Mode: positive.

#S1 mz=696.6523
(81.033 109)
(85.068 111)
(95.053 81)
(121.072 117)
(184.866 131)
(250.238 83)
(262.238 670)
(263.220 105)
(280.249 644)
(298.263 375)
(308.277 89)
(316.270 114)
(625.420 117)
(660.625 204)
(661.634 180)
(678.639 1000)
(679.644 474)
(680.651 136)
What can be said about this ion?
Likely formula C43H85NO5 ([M+H]+, ion C43H86NO5+). Class: Sphingolipids. Estimated probability 0.94. RT = 492 s.
Peak formulas, by exact mass: 678.639 C43H84NO4+; 660.625 C43H82NO3+; 263.220 C14H31O4+; 262.238 C14H32NO3+; 81.033 C5H5O+

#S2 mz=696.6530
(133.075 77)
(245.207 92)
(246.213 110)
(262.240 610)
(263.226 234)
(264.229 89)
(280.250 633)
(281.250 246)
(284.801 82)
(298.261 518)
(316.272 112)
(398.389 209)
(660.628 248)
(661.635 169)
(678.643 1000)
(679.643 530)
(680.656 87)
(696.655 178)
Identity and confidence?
Likely formula C43H85NO5 ([M+H]+, ion C43H86NO5+). Class: Sphingolipids. Estimated probability 0.95. RT = 490 s.
Peak formulas, by exact mass: 696.655 C43H86NO5+ precursor; 678.643 C43H84NO4+; 660.628 C43H82NO3+; 281.250 C18H33O2+; 262.240 C14H32NO3+

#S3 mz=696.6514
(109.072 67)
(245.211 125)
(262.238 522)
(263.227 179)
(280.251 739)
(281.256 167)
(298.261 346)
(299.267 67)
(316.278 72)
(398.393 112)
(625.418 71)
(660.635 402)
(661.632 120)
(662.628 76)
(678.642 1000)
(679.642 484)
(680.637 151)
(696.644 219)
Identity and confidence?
Likely formula C43H85NO5 ([M+H]+, ion C43H86NO5+). Class: Sphingolipids. Estimated probability 0.97. RT = 489 s.
Peak formulas, by exact mass: 696.644 C43H86NO5+ precursor; 678.642 C43H84NO4+; 660.635 C43H82NO3+; 262.238 C14H32NO3+; 245.211 C14H29O3+

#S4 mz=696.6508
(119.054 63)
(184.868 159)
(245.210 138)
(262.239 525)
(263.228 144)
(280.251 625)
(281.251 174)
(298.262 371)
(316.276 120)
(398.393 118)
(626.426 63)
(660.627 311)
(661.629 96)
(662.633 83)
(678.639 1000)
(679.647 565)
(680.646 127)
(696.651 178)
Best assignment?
Likely formula C43H85NO5 ([M+H]+, ion C43H86NO5+). Class: Sphingolipids. Estimated probability 0.97. RT = 487 s.
Peak formulas, by exact mass: 696.651 C43H86NO5+ precursor; 678.639 C43H84NO4+; 660.627 C43H82NO3+; 262.239 C14H32NO3+; 245.210 C14H29O3+

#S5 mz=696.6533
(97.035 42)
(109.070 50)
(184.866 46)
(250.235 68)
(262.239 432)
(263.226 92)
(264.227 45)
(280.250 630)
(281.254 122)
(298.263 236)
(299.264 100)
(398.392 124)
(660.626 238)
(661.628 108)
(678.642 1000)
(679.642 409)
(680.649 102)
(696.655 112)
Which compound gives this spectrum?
Likely formula C43H85NO5 ([M+H]+, ion C43H86NO5+). Class: Sphingolipids. Estimated probability 0.97. RT = 479 s.
Peak formulas, by exact mass: 696.655 C43H86NO5+ precursor; 678.642 C43H84NO4+; 660.626 C43H82NO3+; 262.239 C14H32NO3+

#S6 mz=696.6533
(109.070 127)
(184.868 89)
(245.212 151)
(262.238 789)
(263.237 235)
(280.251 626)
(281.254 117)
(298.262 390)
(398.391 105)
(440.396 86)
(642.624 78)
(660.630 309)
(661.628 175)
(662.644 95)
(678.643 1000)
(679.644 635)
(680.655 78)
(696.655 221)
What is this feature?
Likely formula C43H85NO5 ([M+H]+, ion C43H86NO5+). Class: Sphingolipids. Estimated probability 0.97. RT = 486 s.
Peak formulas, by exact mass: 696.655 C43H86NO5+ precursor; 678.643 C43H84NO4+; 660.630 C43H82NO3+; 642.624 C43H80NO2+; 263.237 C18H31O+; 262.238 C14H32NO3+; 245.212 C14H29O3+

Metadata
Source: Cyanobacteria
Acquired on: maXis
Sample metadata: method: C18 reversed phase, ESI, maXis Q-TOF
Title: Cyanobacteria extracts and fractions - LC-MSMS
